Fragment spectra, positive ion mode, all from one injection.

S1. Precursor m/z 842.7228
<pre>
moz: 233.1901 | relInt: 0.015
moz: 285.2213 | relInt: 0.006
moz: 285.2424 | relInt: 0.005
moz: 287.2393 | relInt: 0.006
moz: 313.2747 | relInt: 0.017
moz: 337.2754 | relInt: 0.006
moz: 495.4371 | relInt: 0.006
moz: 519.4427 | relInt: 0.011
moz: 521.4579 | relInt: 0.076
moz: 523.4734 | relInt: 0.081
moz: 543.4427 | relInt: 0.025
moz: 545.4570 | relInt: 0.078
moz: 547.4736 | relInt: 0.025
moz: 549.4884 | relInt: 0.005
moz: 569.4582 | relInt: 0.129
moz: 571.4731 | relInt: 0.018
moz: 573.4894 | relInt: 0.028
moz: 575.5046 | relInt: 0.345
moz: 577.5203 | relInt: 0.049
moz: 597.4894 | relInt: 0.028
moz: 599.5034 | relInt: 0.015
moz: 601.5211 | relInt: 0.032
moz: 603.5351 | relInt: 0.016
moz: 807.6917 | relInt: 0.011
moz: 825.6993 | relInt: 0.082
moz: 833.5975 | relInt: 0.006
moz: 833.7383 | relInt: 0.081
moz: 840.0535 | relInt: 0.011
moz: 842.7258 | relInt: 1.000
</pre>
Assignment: Level 3: TG 50:5 | C53H92O6 | [M+NH4]+. Sum composition; the individual chains are not resolved. It comes off at 9.8 min.
Peak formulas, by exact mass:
  233.1901 = C16H25O+
  313.2747 = C19H37O3+
  521.4579 = C33H61O4+
  523.4734 = C33H63O4+
  543.4427 = C35H59O4+
  545.4570 = C35H61O4+
  547.4736 = C35H63O4+
  569.4582 = C37H61O4+
  571.4731 = C37H63O4+
  573.4894 = C37H65O4+
  575.5046 = C37H67O4+
  577.5203 = C37H69O4+
  597.4894 = C39H65O4+
  599.5034 = C39H67O4+
  601.5211 = C39H69O4+
  603.5351 = C39H71O4+
  825.6993 = C53H93O6+ loss of NH3
  842.7258 = C53H96NO6+ (precursor)

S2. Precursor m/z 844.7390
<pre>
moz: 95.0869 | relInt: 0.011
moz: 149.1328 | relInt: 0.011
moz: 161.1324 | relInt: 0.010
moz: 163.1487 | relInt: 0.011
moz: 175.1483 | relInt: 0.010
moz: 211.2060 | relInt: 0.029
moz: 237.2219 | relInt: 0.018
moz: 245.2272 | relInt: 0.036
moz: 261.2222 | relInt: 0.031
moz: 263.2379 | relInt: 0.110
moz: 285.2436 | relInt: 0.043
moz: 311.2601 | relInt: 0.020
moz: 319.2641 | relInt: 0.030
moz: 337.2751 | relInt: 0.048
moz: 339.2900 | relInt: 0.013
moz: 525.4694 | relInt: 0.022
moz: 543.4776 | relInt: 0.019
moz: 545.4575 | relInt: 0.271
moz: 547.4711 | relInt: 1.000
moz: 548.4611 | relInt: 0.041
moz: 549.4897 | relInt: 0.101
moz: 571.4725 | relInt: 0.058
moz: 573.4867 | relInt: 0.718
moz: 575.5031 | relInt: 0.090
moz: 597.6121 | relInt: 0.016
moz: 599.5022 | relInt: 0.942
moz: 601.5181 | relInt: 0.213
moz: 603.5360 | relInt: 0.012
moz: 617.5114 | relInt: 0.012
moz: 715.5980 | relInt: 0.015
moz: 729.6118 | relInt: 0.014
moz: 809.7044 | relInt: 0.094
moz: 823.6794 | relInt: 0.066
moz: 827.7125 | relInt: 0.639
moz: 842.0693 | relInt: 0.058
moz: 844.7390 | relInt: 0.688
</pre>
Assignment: [M+NH4]+ of TG 50:4, C53H94O6 (rule-based lipid annotation). It comes off at 9.9 min.
Peak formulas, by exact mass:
  263.2379 = C18H31O+
  285.2436 = C17H33O3+
  337.2751 = C21H37O3+
  545.4575 = C35H61O4+
  547.4711 = C35H63O4+
  549.4897 = C35H65O4+
  571.4725 = C37H63O4+
  573.4867 = C37H65O4+
  575.5031 = C37H67O4+
  599.5022 = C39H67O4+
  601.5181 = C39H69O4+
  809.7044 = C53H93O5+ loss of H2O + NH3
  827.7125 = C53H95O6+ loss of NH3
  844.7390 = C53H98NO6+ (precursor)

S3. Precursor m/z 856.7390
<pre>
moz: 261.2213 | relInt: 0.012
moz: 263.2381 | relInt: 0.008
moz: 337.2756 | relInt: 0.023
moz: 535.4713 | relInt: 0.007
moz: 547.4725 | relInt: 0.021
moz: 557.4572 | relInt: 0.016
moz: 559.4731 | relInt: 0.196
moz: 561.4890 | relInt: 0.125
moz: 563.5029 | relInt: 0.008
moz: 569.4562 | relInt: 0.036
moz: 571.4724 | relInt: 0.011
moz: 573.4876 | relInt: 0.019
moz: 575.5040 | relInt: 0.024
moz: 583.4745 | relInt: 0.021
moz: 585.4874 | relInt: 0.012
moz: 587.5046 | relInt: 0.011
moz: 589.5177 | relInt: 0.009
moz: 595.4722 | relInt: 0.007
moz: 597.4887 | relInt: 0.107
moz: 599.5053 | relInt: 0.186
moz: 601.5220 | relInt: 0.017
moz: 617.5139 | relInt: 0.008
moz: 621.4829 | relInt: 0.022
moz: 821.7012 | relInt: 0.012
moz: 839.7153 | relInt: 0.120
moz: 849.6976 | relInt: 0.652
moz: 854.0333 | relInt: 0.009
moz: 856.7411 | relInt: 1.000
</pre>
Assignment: triacylglycerol; TG 51:5; C54H94O6; [M+NH4]+. It comes off at 9.9 min.
Peak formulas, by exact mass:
  559.4731 = C36H63O4+
  561.4890 = C36H65O4+
  569.4562 = C37H61O4+
  597.4887 = C39H65O4+
  599.5053 = C39H67O4+
  839.7153 = C54H95O6+ loss of NH3
  856.7411 = C54H98NO6+ (precursor)

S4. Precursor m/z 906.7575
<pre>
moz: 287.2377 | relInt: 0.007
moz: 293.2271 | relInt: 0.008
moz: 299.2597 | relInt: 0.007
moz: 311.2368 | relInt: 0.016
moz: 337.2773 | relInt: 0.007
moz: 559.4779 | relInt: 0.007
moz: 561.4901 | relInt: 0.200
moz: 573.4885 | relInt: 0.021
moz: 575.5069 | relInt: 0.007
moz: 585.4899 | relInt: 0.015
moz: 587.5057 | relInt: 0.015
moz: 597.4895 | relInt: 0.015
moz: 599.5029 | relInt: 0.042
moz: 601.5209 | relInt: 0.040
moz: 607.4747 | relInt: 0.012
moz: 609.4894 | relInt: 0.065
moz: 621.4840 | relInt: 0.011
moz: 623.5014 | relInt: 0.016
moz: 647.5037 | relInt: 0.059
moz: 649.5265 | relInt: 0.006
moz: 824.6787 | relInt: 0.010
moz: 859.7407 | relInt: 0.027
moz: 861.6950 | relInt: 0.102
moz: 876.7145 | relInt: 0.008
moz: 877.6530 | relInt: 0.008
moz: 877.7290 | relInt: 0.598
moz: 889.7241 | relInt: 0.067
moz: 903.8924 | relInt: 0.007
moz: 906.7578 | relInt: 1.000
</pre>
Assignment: Lipid: TG 55:8 (C58H96O6, [M+NH4]+). It comes off at 9.9 min.
Peak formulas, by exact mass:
  561.4901 = C36H65O4+
  599.5029 = C39H67O4+
  601.5209 = C39H69O4+
  609.4894 = C40H65O4+
  647.5037 = C43H67O4+
  861.6950 = C56H93O6+ loss of C2H7N
  877.7290 = C57H97O6+ loss of CH3N
  906.7578 = C58H100NO6+ (precursor)

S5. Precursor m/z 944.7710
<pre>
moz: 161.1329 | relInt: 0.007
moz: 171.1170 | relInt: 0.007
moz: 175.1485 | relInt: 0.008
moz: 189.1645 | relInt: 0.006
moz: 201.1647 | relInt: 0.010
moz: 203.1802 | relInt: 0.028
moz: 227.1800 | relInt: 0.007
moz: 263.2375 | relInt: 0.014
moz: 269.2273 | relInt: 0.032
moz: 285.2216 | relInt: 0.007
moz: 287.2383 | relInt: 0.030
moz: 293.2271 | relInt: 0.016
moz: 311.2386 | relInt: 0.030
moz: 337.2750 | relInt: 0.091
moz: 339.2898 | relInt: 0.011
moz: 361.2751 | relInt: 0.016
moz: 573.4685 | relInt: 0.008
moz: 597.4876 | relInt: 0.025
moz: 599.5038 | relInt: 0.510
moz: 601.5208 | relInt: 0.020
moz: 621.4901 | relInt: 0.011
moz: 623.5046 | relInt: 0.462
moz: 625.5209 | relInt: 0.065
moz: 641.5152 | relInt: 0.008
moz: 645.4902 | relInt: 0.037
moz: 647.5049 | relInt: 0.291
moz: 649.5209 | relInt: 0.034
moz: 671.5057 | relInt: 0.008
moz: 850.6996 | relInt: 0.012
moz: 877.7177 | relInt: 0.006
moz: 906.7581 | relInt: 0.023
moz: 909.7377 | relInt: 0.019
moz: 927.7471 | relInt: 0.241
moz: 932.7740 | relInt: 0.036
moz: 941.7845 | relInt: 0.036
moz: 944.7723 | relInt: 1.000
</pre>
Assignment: Level 3: TG 58:10 | C61H98O6 | [M+NH4]+. It comes off at 9.9 min.
Peak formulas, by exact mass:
  203.1802 = C15H23+
  269.2273 = C20H29+
  287.2383 = C20H31O+
  311.2386 = C22H31O+
  337.2750 = C21H37O3+
  597.4876 = C39H65O4+
  599.5038 = C39H67O4+
  623.5046 = C41H67O4+
  625.5209 = C41H69O4+
  645.4902 = C43H65O4+
  647.5049 = C43H67O4+
  649.5209 = C43H69O4+
  906.7581 = C58H100NO6+ loss of C3H2
  927.7471 = C61H99O6+ loss of NH3
  944.7723 = C61H102NO6+ (precursor)

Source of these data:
Organism: Rattus norvegicus
Preparation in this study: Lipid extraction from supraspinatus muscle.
Setting: right shoulder
Time: 10 days after surgery
Material: supraspinatus muscle
Health: rotator cuff tear
Study: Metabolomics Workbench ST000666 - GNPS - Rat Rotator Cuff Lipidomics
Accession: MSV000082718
